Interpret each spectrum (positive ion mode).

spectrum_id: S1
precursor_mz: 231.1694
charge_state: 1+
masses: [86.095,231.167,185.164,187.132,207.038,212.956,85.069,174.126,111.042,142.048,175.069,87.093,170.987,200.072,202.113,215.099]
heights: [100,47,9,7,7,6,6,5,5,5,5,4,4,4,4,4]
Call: Ion C11H23N2O3+, likely [M+H]+ of C11H22N2O3; structure open. Likely class: Carboxylic acids and derivatives. It comes off at 113 s.
Candidates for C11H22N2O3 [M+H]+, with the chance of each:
  Leucylvaline, CC(C)CC(N)C(=O)NC(C(=O)O)C(C)C (10%)
  H-Ile-Val-OH, CCC(C)C(N)C(=O)NC(C(=O)O)C(C)C (4%)
  none of these (86%)
Annotated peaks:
  m/z 86.095 C5H12N+
  m/z 185.164 C10H21N2O+
  m/z 187.132 C10H19O3+
  m/z 231.167 precursor

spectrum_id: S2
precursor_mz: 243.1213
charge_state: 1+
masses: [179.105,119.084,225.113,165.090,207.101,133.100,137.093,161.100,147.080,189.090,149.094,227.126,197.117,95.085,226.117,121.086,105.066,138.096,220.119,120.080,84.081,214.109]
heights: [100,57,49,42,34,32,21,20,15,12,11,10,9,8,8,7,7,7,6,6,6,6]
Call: Ion C12H19O5+, likely [M+H]+ of C12H18O5; structure open. It comes off at 170 s.
Candidates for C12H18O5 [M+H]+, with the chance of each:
  O=C(O)CCC12CCCCC1(O)OC(=O)CC2 (10%)
  O=C(O)CCC1(CCC(=O)O)CCCCC1=O (9%)
  O=C(O)CCCCC1C(=O)CCC1CC(=O)O (in silico) (7%)
  CC1CCC(CC(=O)O)C(CCC(=O)O)C1=O (5%)
  3-[3-(2-carboxyethyl)-2-oxocyclohexyl]propanoic acid, O=C(O)CCC1CCCC(CCC(=O)O)C1=O (4%)
  none of these (65%)
Annotated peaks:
  m/z 95.085 C7H11+
  m/z 119.084 C9H11+
  m/z 133.100 C10H13+
  m/z 147.080 C10H11O+
  m/z 149.094 C10H13O+
  m/z 165.090 C10H13O2+
  m/z 179.105 C11H15O2+
  m/z 189.090 C12H13O2+
  m/z 197.117 C11H17O3+
  m/z 207.101 C12H15O3+

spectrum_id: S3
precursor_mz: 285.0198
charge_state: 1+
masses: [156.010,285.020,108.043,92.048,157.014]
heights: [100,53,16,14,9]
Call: C10H9ClN4O2S, seen as [M+H]+; assigned to Sulfachloropyridazine, Nc1ccc(S(=O)(=O)Nc2ccc(Cl)nn2)cc1. Likely class: Benzene and substituted derivatives. It comes off at 176 s.
Candidates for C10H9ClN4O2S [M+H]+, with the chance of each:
  Sulfachloropyridazine, Nc1ccc(S(=O)(=O)Nc2ccc(Cl)nn2)cc1 (90%)
  Sulfaclozine, Nc1ccc(S(=O)(=O)Nc2cncc(Cl)n2)cc1 (4%)
  none of these (6%)
Annotated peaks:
  m/z 92.048 C6H6N+ from *c1ccc(N)cc1
  m/z 108.043 C6H6NO+
  m/z 156.010 C6H6NO2S+ from *S(=O)(=O)c1ccc(N)cc1
  m/z 285.020 precursor

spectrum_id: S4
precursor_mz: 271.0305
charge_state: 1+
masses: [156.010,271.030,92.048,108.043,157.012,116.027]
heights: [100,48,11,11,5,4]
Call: Neutral formula C9H10N4O2S2 ([M+H]+); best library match sulfamethizole, SMILES Cc1nnc(NS(=O)(=O)c2ccc(N)cc2)s1. It comes off at 159 s.
Annotated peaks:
  m/z 92.048 C6H6N+ from *c1ccc(N)cc1
  m/z 108.043 C6H6NO+
  m/z 116.027 C3H6N3S+
  m/z 156.010 C6H6NO2S+ from *S(=O)(=O)c1ccc(N)cc1
  m/z 271.030 precursor

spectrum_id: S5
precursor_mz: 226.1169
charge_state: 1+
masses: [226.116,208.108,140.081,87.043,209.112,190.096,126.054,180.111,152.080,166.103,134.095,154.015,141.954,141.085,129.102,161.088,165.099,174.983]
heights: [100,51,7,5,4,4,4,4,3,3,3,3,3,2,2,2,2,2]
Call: Ion C10H16N3O3+, likely [M+H]+ of C10H15N3O3; structure open. It comes off at 133 s.
Annotated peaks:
  m/z 87.043 C4H7O2+
  m/z 126.054 C6H8NO2+
  m/z 129.102 C6H13N2O+
  m/z 134.095 C9H12N+
  m/z 140.081 C6H10N3O+
  m/z 152.080 C7H10N3O+
  m/z 180.111 C9H14N3O+
  m/z 190.096 C10H12N3O+
  m/z 208.108 C10H14N3O2+
  m/z 226.116 precursor

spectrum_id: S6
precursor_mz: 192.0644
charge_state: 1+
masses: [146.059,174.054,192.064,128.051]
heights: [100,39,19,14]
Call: The ion is C10H10NO3+. It comes off at 155 s.
Annotated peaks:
  m/z 146.059 C9H8NO+
  m/z 174.054 C10H8NO2+
  m/z 192.064 precursor

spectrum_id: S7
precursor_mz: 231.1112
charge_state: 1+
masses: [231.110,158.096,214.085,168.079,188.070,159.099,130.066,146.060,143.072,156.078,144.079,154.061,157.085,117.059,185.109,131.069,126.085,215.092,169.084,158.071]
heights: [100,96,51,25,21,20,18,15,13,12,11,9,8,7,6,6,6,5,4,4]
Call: Formula C13H14N2O2, ion [M+H]+. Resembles Tetrahydroharman-3-carboxylic acid (CC1NC(C(=O)O)Cc2c1[nH]c1ccccc21) but not peak for peak; possibly an isomer. It comes off at 143 s.
Annotated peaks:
  m/z 143.072 C10H9N+•
  m/z 144.079 C10H10N+
  m/z 146.060 C9H8NO+
  m/z 158.096 C11H12N+
  m/z 168.079 C12H10N+
  m/z 188.070 C11H10NO2+
  m/z 214.085 C13H12NO2+
  m/z 231.110 precursor

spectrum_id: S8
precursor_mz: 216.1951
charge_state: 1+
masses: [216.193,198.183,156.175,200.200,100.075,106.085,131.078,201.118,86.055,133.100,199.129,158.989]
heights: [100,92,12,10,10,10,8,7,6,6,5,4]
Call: Ion C12H26NO2+, likely [M+H]+ of C12H25NO2; structure open. It comes off at 209 s.
Annotated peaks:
  m/z 100.075 C5H10NO+
  m/z 106.085 C4H12NO2+
  m/z 198.183 C12H24NO+
  m/z 216.193 precursor

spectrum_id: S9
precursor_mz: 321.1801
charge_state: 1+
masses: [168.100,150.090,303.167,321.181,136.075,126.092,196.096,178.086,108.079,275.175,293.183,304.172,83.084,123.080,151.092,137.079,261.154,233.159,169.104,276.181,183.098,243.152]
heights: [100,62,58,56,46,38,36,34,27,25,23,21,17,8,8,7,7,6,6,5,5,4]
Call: Ion C17H25N2O4+, likely [M+H]+ of C17H24N2O4; structure open. It comes off at 214 s.
Annotated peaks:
  m/z 83.084 C6H11+
  m/z 108.079 C7H10N+
  m/z 123.080 C8H11O+
  m/z 126.092 C7H12NO+
  m/z 136.075 C8H10NO+
  m/z 150.090 C9H12NO+
  m/z 168.100 C9H14NO2+
  m/z 178.086 C10H12NO2+
  m/z 196.096 C10H14NO3+
  m/z 275.175 C16H23N2O2+
  m/z 293.183 C16H25N2O3+
  m/z 303.167 C17H23N2O3+
  m/z 321.181 precursor

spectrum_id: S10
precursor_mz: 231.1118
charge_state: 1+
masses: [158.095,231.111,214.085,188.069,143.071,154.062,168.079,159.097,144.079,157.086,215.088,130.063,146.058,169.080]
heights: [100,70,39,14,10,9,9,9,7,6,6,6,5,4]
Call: Neutral formula C13H14N2O2 ([M+H]+); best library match Tetrahydroharman-3-carboxylic acid, SMILES CC1NC(C(=O)O)Cc2c1[nH]c1ccccc21. A positional isomer or stereoisomer could give the same spectrum. Class: Alkaloids and derivatives > Harmala alkaloids. It comes off at 144 s.
Annotated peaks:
  m/z 130.063 C9H8N+ indolylmethyl (quinolinium)
  m/z 144.079 C10H10N+
  m/z 158.095 C11H12N+
  m/z 168.079 C12H10N+
  m/z 188.069 C11H10NO2+
  m/z 214.085 C13H12NO2+
  m/z 231.111 precursor

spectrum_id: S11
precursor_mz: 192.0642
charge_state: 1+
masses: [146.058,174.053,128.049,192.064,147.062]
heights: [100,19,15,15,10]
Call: The ion is C10H10NO3+. Likely class: Indoles and derivatives. It comes off at 157 s.
Annotated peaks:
  m/z 128.049 C9H6N+
  m/z 146.058 C9H8NO+
  m/z 174.053 C10H8NO2+
  m/z 192.064 precursor

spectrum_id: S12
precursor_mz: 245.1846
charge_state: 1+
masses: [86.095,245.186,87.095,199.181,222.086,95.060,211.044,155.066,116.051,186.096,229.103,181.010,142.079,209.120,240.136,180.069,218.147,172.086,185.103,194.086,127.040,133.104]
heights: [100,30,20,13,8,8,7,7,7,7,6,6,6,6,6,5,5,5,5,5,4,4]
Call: Ion C12H25N2O3+, likely [M+H]+ of C12H24N2O3; structure open. Likely class: Carboxylic acids and derivatives. It comes off at 142 s.
Candidates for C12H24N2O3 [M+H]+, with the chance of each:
  H-Leu-Ile-OH, CCC(C)C(NC(=O)C(N)CC(C)C)C(=O)O (12%)
  Leucylleucine, CC(C)CC(N)C(=O)NC(CC(C)C)C(=O)O (11%)
  H-Ile-Leu-OH, CCC(C)C(N)C(=O)NC(CC(C)C)C(=O)O (4%)
  none of these (73%)
Annotated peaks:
  m/z 86.095 C5H12N+
  m/z 95.060 C5H7N2+
  m/z 245.186 precursor

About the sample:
Sample origin: Homo sapiens
MS platform: maXis
Study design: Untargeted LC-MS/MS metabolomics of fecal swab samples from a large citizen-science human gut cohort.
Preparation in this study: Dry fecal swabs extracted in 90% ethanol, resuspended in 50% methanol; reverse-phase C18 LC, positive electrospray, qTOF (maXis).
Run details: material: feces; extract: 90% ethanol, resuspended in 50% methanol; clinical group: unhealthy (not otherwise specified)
Title: AmericanGut3K dataset
